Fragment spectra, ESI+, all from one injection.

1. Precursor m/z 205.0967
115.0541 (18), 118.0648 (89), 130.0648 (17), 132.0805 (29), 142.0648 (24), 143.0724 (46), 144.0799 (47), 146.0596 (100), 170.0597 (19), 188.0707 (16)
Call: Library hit: Tryptophan; C11H12N2O2; [M+H]+; NC(Cc1c[nH]c2ccccc12)C(=O)O. (Organoheterocyclic compounds > Indoles and derivatives). Observed at 0.9 min.
Peaks: 188.0707 C11H10NO2+ loss of NH3; 170.0597 C11H8NO+ loss of H2O + NH3; 146.0596 C9H8NO+ loss of C2H5NO; 144.0799 C10H10N+ loss of CH3NO2; 143.0724 C10H9N+•; 142.0648 C10H8N+ loss of CH5NO2; 132.0805 C9H10N+ from *Cc1c[nH]c2ccccc12; 130.0648 C9H8N+ indolylmethyl (quinolinium); 118.0648 C8H8N+ from *c1c[nH]c2ccccc12; 115.0541 C9H7+ loss of C2H6N2O2

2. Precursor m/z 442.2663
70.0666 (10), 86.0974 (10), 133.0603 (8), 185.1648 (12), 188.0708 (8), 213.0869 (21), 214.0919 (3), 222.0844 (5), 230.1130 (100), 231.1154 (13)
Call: Likely formula C20H35N5O6 ([M+H]+, ion C20H36N5O6+). Observed at 1.0 min.
Peaks: 230.1130 C9H16N3O4+; 213.0869 C9H13N2O4+; 188.0708 C11H10NO2+; 185.1648 C10H21N2O+; 133.0603 C4H9N2O3+
Chance of each structure for C20H35N5O6 [M+H]+: CCC(C)C(N)C(=O)NC(C(=O)N1CCCC1C(=O)NC(CC(N)=O)C(=O)O)C(C)C (in silico), p=10%; CC(C)CC(N)C(=O)NC(C(=O)N1CCCC1C(=O)NC(CC(N)=O)C(=O)O)C(C)C (in silico), p=7%; none of these, p=83%

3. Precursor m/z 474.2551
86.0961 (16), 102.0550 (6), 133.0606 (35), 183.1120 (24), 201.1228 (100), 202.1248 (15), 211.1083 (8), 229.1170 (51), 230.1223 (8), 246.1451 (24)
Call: Ion formula C20H36N5O8+; adduct and structure open. Observed at 1.0 min.
Peaks: 246.1451 C10H20N3O4+; 229.1170 C10H17N2O4+; 211.1083 C10H15N2O3+; 201.1228 C9H17N2O3+; 183.1120 C9H15N2O2+; 133.0606 C4H9N2O3+; 102.0550 C4H8NO2+; 86.0961 C5H12N+

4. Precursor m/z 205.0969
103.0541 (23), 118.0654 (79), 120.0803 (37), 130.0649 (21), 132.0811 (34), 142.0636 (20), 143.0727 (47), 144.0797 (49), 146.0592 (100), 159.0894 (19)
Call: [M+H]+ of C11H12N2O2. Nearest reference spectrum Tryptophan, NC(Cc1c[nH]c2ccccc12)C(=O)O; the fit is partial, so an isomer is as likely. Belongs to Indoles and derivatives. Observed at 1.0 min.
Peaks: 146.0592 C9H8NO+ loss of C2H5NO; 144.0797 C10H10N+ loss of CH3NO2; 143.0727 C10H9N+•; 132.0811 C9H10N+ loss of C2H3NO2; 130.0649 C9H8N+ loss of C2H5NO2; 118.0654 C8H8N+ loss of C3H5NO2

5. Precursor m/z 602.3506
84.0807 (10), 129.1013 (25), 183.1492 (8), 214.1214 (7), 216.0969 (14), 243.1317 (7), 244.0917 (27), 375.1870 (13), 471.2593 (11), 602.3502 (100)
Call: Likely formula C26H47N7O9 ([M+H]+, ion C26H48N7O9+). Class: Carboxylic acids and derivatives. Observed at 1.3 min.
Peaks: 602.3502 precursor; 375.1870 C15H27N4O7+; 244.0917 C9H14N3O5+; 243.1317 C9H17N5O3+•; 216.0969 C8H14N3O4+; 214.1214 C14H16NO+; 183.1492 C10H19N2O+; 129.1013 C6H13N2O+; 84.0807 C5H10N+
Chance of each structure for C26H47N7O9 [M+H]+: CC(C)CC(NC(=O)C(CCC(=O)O)NC(=O)C(CC(N)=O)NC(=O)C(NC(=O)C(N)CCCCN)C(C)C)C(=O)O (in silico), p=9%; CCC(C)C(NC(=O)C(CCC(=O)O)NC(=O)C(CC(N)=O)NC(=O)C(NC(=O)C(N)CCCCN)C(C)C)C(=O)O (in silico), p=4%; none of these, p=87%

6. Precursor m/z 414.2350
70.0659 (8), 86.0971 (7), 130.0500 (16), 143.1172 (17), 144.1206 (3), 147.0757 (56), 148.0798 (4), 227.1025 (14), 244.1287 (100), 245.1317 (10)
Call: Likely formula C18H31N5O6 ([M+H]+, ion C18H32N5O6+). Class: Polypeptides. Observed at 1.3 min.
Peaks: 244.1287 C10H18N3O4+; 227.1025 C10H15N2O4+; 147.0757 C5H11N2O3+; 143.1172 C7H15N2O+; 130.0500 C5H8NO3+; 86.0971 C5H12N+; 70.0659 C4H8N+
Chance of each structure for C18H31N5O6 [M+H]+: CC(C)CC(NC(=O)CN)C(=O)N1CCCC1C(=O)NC(CCC(N)=O)C(=O)O (in silico), p=6%; CCC(C)C(NC(=O)CN)C(=O)N1CCCC1C(=O)NC(CCC(N)=O)C(=O)O (in silico), p=5%; none of these, p=89%

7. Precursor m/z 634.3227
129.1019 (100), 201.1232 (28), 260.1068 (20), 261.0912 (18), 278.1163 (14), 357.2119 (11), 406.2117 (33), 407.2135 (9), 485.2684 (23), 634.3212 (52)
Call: Likely formula C26H47N7O9S ([M+H]+, ion C26H48N7O9S+). Class: Polypeptides. Observed at 1.4 min.
Peaks: 634.3212 precursor; 201.1232 C9H17N2O3+; 129.1019 C6H13N2O+

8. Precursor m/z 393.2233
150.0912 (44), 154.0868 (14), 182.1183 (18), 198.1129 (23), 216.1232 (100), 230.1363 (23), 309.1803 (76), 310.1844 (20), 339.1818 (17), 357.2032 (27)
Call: Likely formula C17H32N2O8 ([M+H]+, ion C17H33N2O8+). Class: Carboxylic acids and derivatives. Observed at 1.4 min.
Peaks: 357.2032 C17H29N2O6+ loss of 2 H2O; 309.1803 C16H25N2O4+ loss of CH8O4; 216.1232 C10H18NO4+; 198.1129 C10H16NO3+; 182.1183 C10H16NO2+; 154.0868 C8H12NO2+; 150.0912 C9H12NO+

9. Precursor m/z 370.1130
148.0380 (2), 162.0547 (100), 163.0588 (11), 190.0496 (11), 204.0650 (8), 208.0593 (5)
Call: Likely formula C16H19NO9 ([M+H]+, ion C16H20NO9+). Observed at 1.4 min.
Peaks: 208.0593 C10H10NO4+; 204.0650 C11H10NO3+; 190.0496 C10H8NO3+; 162.0547 C9H8NO2+
Chance of each structure for C16H19NO9 [M+H]+: 7-hydroxy-2-oxindole-3-acetic acid beta-glucoside, O=C(O)CC1C(=O)Nc2c(OC3OC(CO)C(O)C(O)C3O)cccc21, p=15%; none of these, p=85%

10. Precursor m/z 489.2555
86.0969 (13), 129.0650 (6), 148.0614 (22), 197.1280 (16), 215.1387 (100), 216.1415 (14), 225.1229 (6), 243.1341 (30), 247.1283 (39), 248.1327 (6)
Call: Ion formula C21H37N4O9+; adduct and structure open. Class: Polypeptides. Observed at 1.6 min.
Peaks: 247.1283 C10H19N2O5+; 243.1341 C11H19N2O4+; 225.1229 C11H17N2O3+; 215.1387 C10H19N2O3+; 197.1280 C10H17N2O2+; 129.0650 C5H9N2O2+; 86.0969 C5H12N+

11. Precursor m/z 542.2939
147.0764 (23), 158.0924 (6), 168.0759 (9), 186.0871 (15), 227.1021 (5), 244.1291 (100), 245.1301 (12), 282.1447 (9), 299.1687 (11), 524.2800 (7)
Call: Likely formula C23H39N7O8 ([M+H]+, ion C23H40N7O8+). Class: Polypeptides. Observed at 1.9 min.
Peaks: 524.2800 C23H38N7O7+ loss of H2O; 299.1687 C12H27O8+; 227.1021 C10H15N2O4+; 186.0871 C7H12N3O3+; 168.0759 C7H10N3O2+; 158.0924 C6H12N3O2+; 147.0764 C5H11N2O3+
Chance of each structure for C23H39N7O8 [M+H]+: CC(C)CC(NC(=O)CNC(=O)C(N)CCC(N)=O)C(=O)N1CCCC1C(=O)NC(CCC(N)=O)C(=O)O (in silico), p=10%; CCC(C)C(NC(=O)CNC(=O)C(N)CCC(N)=O)C(=O)N1CCCC1C(=O)NC(CCC(N)=O)C(=O)O (in silico), p=3%; none of these, p=87%

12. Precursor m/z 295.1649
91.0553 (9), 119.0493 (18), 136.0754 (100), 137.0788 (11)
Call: C15H22N2O4, seen as [M+H]+. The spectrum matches H-Tyr-Leu-OH, CC(C)CC(NC(=O)C(N)Cc1ccc(O)cc1)C(=O)O (MSI level 2). Alternative with the same formula: H-Tyr-Ile-OH (CCC(C)C(NC(=O)C(N)Cc1ccc(O)cc1)C(=O)O). Belongs to Organic acids and derivatives / Carboxylic acids and derivatives. Observed at 2.1 min.
Peaks: 136.0754 C8H10NO+; 119.0493 C8H7O+

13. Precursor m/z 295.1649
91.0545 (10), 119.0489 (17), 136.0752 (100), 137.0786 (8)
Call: [M+H]+, C15H22N2O4, CC(C)CC(NC(=O)C(N)Cc1ccc(O)cc1)C(=O)O, H-Tyr-Leu-OH [level 2] Alternative with the same formula: H-Tyr-Ile-OH (CCC(C)C(NC(=O)C(N)Cc1ccc(O)cc1)C(=O)O). Belongs to Carboxylic acids and derivatives. Observed at 2.1 min.
Peaks: 136.0752 C8H10NO+; 119.0489 C8H7O+; 91.0545 C7H7+

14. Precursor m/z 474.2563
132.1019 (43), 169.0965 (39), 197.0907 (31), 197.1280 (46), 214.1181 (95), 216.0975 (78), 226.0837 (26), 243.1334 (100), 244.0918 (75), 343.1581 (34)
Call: Likely formula C20H35N5O8 ([M+H]+, ion C20H36N5O8+). Observed at 2.3 min.
Peaks: 244.0918 C9H14N3O5+; 243.1334 C11H19N2O4+; 216.0975 C8H14N3O4+; 214.1181 C9H16N3O3+; 197.1280 C10H17N2O2+; 169.0965 C8H13N2O2+; 132.1019 C6H14NO2+
Chance of each structure for C20H35N5O8 [M+H]+: CC(C)CC(NC(=O)C(CCC(=O)O)NC(=O)C(CC(N)=O)NC(=O)C(N)C(C)C)C(=O)O (in silico), p=11%; CCC(C)C(NC(=O)C(CCC(=O)O)NC(=O)C(CC(N)=O)NC(=O)C(N)C(C)C)C(=O)O (in silico), p=4%; none of these, p=85%

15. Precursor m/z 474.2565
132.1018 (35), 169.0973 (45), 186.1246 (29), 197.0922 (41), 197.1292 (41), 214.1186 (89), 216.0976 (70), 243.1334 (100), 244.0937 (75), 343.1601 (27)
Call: Likely formula C20H35N5O8 ([M+H]+, ion C20H36N5O8+). Observed at 2.3 min.
Peaks: 343.1601 C14H23N4O6+; 243.1334 C11H19N2O4+; 216.0976 C8H14N3O4+; 214.1186 C9H16N3O3+; 197.1292 C10H17N2O2+; 197.0922 C9H13N2O3+; 169.0973 C8H13N2O2+; 132.1018 C6H14NO2+
Chance of each structure for C20H35N5O8 [M+H]+: CC(C)CC(NC(=O)C(CCC(=O)O)NC(=O)C(CC(N)=O)NC(=O)C(N)C(C)C)C(=O)O (in silico), p=11%; CCC(C)C(NC(=O)C(CCC(=O)O)NC(=O)C(CC(N)=O)NC(=O)C(N)C(C)C)C(=O)O (in silico), p=4%; none of these, p=85%

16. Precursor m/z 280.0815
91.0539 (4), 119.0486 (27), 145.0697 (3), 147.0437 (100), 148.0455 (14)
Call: Ion formula C13H14NO6+; adduct and structure open. Class: Carboxylic acids and derivatives. Observed at 2.3 min.
Peaks: 147.0437 C9H7O2+; 119.0486 C8H7O+

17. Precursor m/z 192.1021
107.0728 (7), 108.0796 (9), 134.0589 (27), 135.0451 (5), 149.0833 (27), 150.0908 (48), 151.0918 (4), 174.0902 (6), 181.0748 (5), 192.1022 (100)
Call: Ion formula C11H14NO2+; adduct and structure open. Class: Pyridines and derivatives. Observed at 2.7 min.
Peaks: 192.1022 precursor; 174.0902 C11H12NO+ loss of H2O; 150.0908 C9H12NO+ loss of C2H2O; 149.0833 C9H11NO+•; 134.0589 C8H8NO+ loss of C3H6O; 108.0796 C7H10N+ loss of C4H4O2; 107.0728 C7H9N+•

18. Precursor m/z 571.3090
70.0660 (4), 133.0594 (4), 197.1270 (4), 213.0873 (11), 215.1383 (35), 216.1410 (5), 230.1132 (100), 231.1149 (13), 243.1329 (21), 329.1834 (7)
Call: Likely formula C25H42N6O9 ([M+H]+, ion C25H43N6O9+). Class: Polypeptides. Observed at 3.0 min.
Peaks: 243.1329 C11H19N2O4+; 230.1132 C9H16N3O4+; 215.1383 C10H19N2O3+
Chance of each structure for C25H42N6O9 [M+H]+: CCC(C)C(NC(=O)C(N)CCC(=O)O)C(=O)NC(C(=O)N1CCCC1C(=O)NC(CC(N)=O)C(=O)O)C(C)C, p=49%; none of these, p=51%

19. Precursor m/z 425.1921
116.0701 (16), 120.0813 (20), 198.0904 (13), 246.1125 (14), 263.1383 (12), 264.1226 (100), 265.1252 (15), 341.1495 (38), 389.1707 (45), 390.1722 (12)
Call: Likely formula C20H28N2O8 ([M+H]+, ion C20H29N2O8+). Class: Carboxylic acids and derivatives. Observed at 3.1 min.
Peaks: 389.1707 C20H25N2O6+ loss of 2 H2O; 341.1495 C19H21N2O4+ loss of CH8O4; 264.1226 C14H18NO4+; 263.1383 C14H19N2O3+; 246.1125 C14H16NO3+; 198.0904 C13H12NO+; 120.0813 C8H10N+; 116.0701 C5H10NO2+
Chance of each structure for C20H28N2O8 [M+H]+: O=C(CNC(Cc1ccccc1)C(=O)N1CCCC1C(=O)O)C(O)C(O)C(O)CO (in silico), p=19%; O=C(O)C1CCCN1C(=O)C(Cc1ccccc1)NCC1(O)OC(CO)C(O)C1O (in silico), p=4%; none of these, p=77%

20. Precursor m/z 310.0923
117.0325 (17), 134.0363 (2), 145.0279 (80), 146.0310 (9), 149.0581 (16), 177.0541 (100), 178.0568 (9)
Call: Ion formula C14H16NO7+; adduct and structure open. Observed at 3.1 min.
Peaks: 177.0541 C10H9O3+; 145.0279 C9H5O2+; 117.0325 C8H5O+

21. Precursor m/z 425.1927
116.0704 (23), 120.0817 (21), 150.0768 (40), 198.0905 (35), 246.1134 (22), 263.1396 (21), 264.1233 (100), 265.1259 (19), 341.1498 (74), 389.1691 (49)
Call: Likely formula C20H28N2O8 ([M+H]+, ion C20H29N2O8+). Class: Carboxylic acids and derivatives. Observed at 3.2 min.
Peaks: 389.1691 C20H25N2O6+ loss of 2 H2O; 341.1498 C19H21N2O4+ loss of CH8O4; 264.1233 C14H18NO4+; 263.1396 C14H19N2O3+; 246.1134 C14H16NO3+; 198.0905 C13H12NO+; 150.0768 C5H12NO4+; 116.0704 C5H10NO2+
Chance of each structure for C20H28N2O8 [M+H]+: O=C(CNC(Cc1ccccc1)C(=O)N1CCCC1C(=O)O)C(O)C(O)C(O)CO (in silico), p=19%; O=C(O)C1CCCN1C(=O)C(Cc1ccccc1)NCC1(O)OC(CO)C(O)C1O (in silico), p=4%; none of these, p=77%

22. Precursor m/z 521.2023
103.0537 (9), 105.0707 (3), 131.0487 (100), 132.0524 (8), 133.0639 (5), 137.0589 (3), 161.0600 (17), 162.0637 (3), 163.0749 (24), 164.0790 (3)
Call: Ion formula C26H33O11+; adduct and structure open. Observed at 3.3 min.
Peaks: 163.0749 C10H11O2+; 161.0600 C10H9O2+; 133.0639 C9H9O+; 131.0487 C9H7O+; 103.0537 C8H7+

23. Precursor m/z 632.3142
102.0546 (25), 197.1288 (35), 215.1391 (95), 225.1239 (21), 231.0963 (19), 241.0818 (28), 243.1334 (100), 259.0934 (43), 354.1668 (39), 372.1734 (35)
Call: Likely formula C27H45N5O12 ([M+H]+, ion C27H46N5O12+). Observed at 3.6 min.
Peaks: 259.0934 C10H15N2O6+; 243.1334 C11H19N2O4+; 241.0818 C10H13N2O5+; 231.0963 C9H15N2O5+; 225.1239 C11H17N2O3+; 215.1391 C10H19N2O3+; 197.1288 C10H17N2O2+; 102.0546 C4H8NO2+

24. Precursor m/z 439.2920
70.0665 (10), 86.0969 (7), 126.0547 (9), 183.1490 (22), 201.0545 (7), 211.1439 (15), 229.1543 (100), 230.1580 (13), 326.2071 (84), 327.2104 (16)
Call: Likely formula C22H38N4O5 ([M+H]+, ion C22H39N4O5+). Class: Polypeptides. Observed at 3.8 min.
Peaks: 326.2071 C16H28N3O4+; 229.1543 C11H21N2O3+; 211.1439 C11H19N2O2+; 201.0545 C12H9O3+; 183.1490 C10H19N2O+; 126.0547 C6H8NO2+; 86.0969 C5H12N+
Chance of each structure for C22H38N4O5 [M+H]+: CC(C)CC(N)C(=O)N1CCCC1C(=O)N1CCCC1C(=O)NC(CC(C)C)C(=O)O, p=13%; CCC(C)C(N)C(=O)N1CCCC1C(=O)N1CCCC1C(=O)NC(CC(C)C)C(=O)O (in silico), p=6%; CCC(C)C(N)C(=O)N1CCCC1C(=O)N1CCCC1C(=O)NC(C(=O)O)C(C)CC (in silico), p=5%; CCC(C)C(NC(=O)C1CCCN1C(=O)C1CCCN1C(=O)C(N)CC(C)C)C(=O)O (in silico), p=4%; none of these, p=72%

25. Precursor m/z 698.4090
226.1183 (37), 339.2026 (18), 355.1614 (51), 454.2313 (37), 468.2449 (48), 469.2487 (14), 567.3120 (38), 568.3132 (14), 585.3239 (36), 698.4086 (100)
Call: Likely formula C32H55N7O10 ([M+H]+, ion C32H56N7O10+). Class: Carboxylic acids and derivatives. Observed at 3.9 min.
Peaks: 698.4086 precursor; 468.2449 C21H34N5O7+; 454.2313 C20H32N5O7+; 355.1614 C15H23N4O6+; 226.1183 C10H16N3O3+

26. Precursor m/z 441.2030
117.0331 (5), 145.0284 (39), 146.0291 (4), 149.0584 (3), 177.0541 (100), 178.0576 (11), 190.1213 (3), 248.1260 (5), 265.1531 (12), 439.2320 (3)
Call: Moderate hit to Diferuloyl putrescine, COc1cc(C=CC(=O)NCCCCNC(=O)C=Cc2ccc(O)c(OC)c2)ccc1O; C24H28N2O6 as [M+H]+. The formula is firmer than the structure. Compound class: Phenols. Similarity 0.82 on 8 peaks. Observed at 4.5 min.
Peaks: 265.1531 C14H21N2O3+; 177.0541 C10H9O3+; 149.0584 C9H9O2+; 145.0284 C9H5O2+; 117.0331 C8H5O+

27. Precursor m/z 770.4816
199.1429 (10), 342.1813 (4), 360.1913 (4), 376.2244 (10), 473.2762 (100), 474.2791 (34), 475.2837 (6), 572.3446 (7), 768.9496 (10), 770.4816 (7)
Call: Likely formula C40H63N7O8 ([M+H]+, ion C40H64N7O8+). Class: Polypeptides. Observed at 4.8 min.
Peaks: 770.4816 precursor; 572.3446 C30H46N5O6+; 199.1429 C10H19N2O2+
Chance of each structure for C40H63N7O8 [M+H]+: CC(C)CC(NC(=O)C(Cc1ccccc1)NC(=O)C1CCCN1C(=O)C1CCCN1C(=O)C(NC(=O)C(NC(=O)C(N)C(C)C)C(C)C)C(C)C)C(=O)O (in silico), p=15%; none of these, p=85%

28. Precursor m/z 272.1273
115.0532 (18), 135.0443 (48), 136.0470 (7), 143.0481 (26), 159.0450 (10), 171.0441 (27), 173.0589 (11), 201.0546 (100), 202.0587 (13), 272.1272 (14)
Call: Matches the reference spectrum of Piperyline. Formula C16H17NO3, ion [M+H]+, structure C1CCCN1C(=O)C=CC=Cc1ccc2c(c1)OCO2. Class: Organoheterocyclic compounds / Benzodioxoles. Observed at 5.6 min.
Peaks: 272.1272 precursor; 201.0546 C12H9O3+ from *C(=O)C=CC=Cc1ccc2c(c1)OCO2; 173.0589 C11H9O2+ from *C=CC=Cc1ccc2c(c1)OCO2; 171.0441 C11H7O2+; 143.0481 C10H7O+; 135.0443 C8H7O2+; 115.0532 C9H7+

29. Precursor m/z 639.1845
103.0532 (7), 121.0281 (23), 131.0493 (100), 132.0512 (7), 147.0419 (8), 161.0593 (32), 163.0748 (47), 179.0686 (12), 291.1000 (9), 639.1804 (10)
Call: Likely formula C34H32O11 ([M+Na]+, ion C34H32NaO11+). Class: Furanoid lignans. Observed at 5.9 min.
Peaks: 639.1804 precursor; 163.0748 C10H11O2+; 161.0593 C10H9O2+; 147.0419 C7H8NaO2+; 131.0493 C9H7O+; 121.0281 C7H5O2+; 103.0532 C8H7+
Chance of each structure for C34H32O11 [M+Na]+: COc1cc(C(O)C(COC(=O)c2ccc(O)cc2)Oc2ccc(C=CCOC(=O)c3ccc(O)cc3)cc2OC)ccc1O (in silico), p=16%; COc1ccc(C(O)C(COC(=O)c2ccc(O)cc2)Oc2ccc(C=CCOC(=O)c3ccc(O)cc3)cc2OC)cc1O (in silico), p=8%; none of these, p=76%

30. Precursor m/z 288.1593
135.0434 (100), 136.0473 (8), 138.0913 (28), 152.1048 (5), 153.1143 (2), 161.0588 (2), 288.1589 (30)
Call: Putatively Piperanine (C17H21NO3, [M+H]+): O=C(C=CCCc1ccc2c(c1)OCO2)N1CCCCC1 Stereochemistry is not determined. (Organoheterocyclic compounds / Benzodioxoles). Observed at 6.0 min.
Peaks: 288.1589 precursor; 161.0588 C10H9O2+; 138.0913 C8H12NO+ from *C=CC(=O)N1CCCCC1; 135.0434 C8H7O2+ methylenedioxybenzyl or methoxybenzoyl

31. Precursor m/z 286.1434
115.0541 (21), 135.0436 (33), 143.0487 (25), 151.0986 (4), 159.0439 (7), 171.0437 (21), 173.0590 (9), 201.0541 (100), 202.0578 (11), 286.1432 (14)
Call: [M+H]+, C17H19NO3, O=C(C=CC=Cc1ccc2c(c1)OCO2)N1CCCCC1, Piperine [level 2]. Class: Alkaloids and derivatives. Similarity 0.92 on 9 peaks. Observed at 6.0 min.
Peaks: 286.1432 precursor; 201.0541 C12H9O3+ from *C(=O)C=CC=Cc1ccc2c(c1)OCO2; 173.0590 C11H9O2+ from *C=CC=Cc1ccc2c(c1)OCO2; 171.0437 C11H7O2+; 159.0439 C10H7O2+; 143.0487 C10H7O+; 135.0436 C8H7O2+; 115.0541 C9H7+

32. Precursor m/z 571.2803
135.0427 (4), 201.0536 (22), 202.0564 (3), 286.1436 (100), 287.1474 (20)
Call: Ion formula C34H39N2O6+; adduct and structure open. Class: Benzodioxoles. Observed at 6.1 min.
Peaks: 286.1436 C17H20NO3+; 201.0536 C12H9O3+

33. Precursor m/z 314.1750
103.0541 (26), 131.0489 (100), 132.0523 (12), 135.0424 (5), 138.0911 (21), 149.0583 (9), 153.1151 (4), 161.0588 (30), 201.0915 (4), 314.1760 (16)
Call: Ion formula C19H24NO3+; adduct and structure open. Class: Benzodioxoles. Observed at 6.5 min.
Peaks: 314.1760 precursor; 161.0588 C10H9O2+; 138.0911 C8H12NO+; 131.0489 C9H7O+; 103.0541 C8H7+

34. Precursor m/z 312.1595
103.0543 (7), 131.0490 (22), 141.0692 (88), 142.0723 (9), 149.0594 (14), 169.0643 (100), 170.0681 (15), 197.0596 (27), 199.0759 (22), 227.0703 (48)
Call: Ion formula C19H22NO3+; adduct and structure open. Class: Benzodioxoles. Observed at 6.5 min.
Peaks: 227.0703 C14H11O3+ loss of C5H11N; 199.0759 C13H11O2+; 197.0596 C13H9O2+; 169.0643 C12H9O+; 149.0594 C9H9O2+; 141.0692 C11H9+; 131.0490 C9H7O+; 103.0543 C8H7+

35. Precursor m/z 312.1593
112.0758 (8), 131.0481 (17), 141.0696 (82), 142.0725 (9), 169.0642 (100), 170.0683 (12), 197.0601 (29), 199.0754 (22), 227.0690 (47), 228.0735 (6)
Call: Ion formula C19H22NO3+; adduct and structure open. Class: Benzodioxoles. Observed at 6.6 min.
Peaks: 227.0690 C14H11O3+ loss of C5H11N; 199.0754 C13H11O2+; 197.0601 C13H9O2+; 169.0642 C12H9O+; 141.0696 C11H9+; 131.0481 C9H7O+; 112.0758 C6H10NO+

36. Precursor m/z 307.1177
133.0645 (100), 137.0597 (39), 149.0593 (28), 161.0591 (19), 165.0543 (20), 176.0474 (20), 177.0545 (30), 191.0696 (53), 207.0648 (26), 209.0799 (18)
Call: Ion formula C16H19O6+; adduct and structure open. Observed at 6.9 min.
Peaks: 209.0799 C11H13O4+ loss of C5H6O2; 207.0648 C11H11O4+; 191.0696 C11H11O3+; 177.0545 C10H9O3+; 176.0474 C10H8O3+•; 165.0543 C9H9O3+; 161.0591 C10H9O2+; 149.0593 C9H9O2+; 137.0597 C8H9O2+; 133.0645 C9H9O+

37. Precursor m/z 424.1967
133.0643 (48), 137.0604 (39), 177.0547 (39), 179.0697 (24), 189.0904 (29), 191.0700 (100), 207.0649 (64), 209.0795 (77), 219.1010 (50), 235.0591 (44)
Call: Ion formula C21H30NO8+; adduct and structure open. Class: Benzodioxoles. Another ion of the same compound would help confirm this. Observed at 6.9 min.
Peaks: 235.0591 C12H11O5+; 219.1010 C13H15O3+; 209.0795 C11H13O4+; 207.0649 C11H11O4+; 191.0700 C11H11O3+; 189.0904 C12H13O2+; 179.0697 C10H11O3+; 177.0547 C10H9O3+; 133.0643 C9H9O+

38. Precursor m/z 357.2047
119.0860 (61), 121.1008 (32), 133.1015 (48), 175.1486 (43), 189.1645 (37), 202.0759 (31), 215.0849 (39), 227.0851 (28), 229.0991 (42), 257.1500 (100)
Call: Likely formula C20H30O4 ([M+Na]+, ion C20H30NaO4+). Observed at 7.0 min.
Peaks: 257.1500 C15H22NaO2+; 189.1645 C14H21+; 175.1486 C13H19+; 133.1015 C10H13+; 121.1008 C9H13+; 119.0860 C9H11+
Chance of each structure for C20H30O4 [M+Na]+: Crispanone, CC=C(C)C(=O)OC1C=C(C)CCC2(O)C(C(C)C)CC(=O)C12C, p=17%; Lapidine, CC=C(C)C(=O)OC1CC(C)=CC(=O)C2(C)CCC(O)(C(C)C)C12, p=7%; C=CC(C)(O)C=CC=C(C)C(CC1OC1(C)C)OC(=O)C(C)=CC, p=5%; none of these, p=71%

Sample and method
Source given for the study: food metagenome
Mass spectrometer: maXis
Sample metadata: food category: food_source_plant; method: C18 reverse phase UHPLC, ESI positive, Bruker maXis impact HD; material: Carrots_cooked_NS_as_to_form_fat_added_in_cooking; setting: solid material, frozen; extract: ethanol-water (19:1)
Title: GFOP - Food - Beverage - Data set 1
Keywords: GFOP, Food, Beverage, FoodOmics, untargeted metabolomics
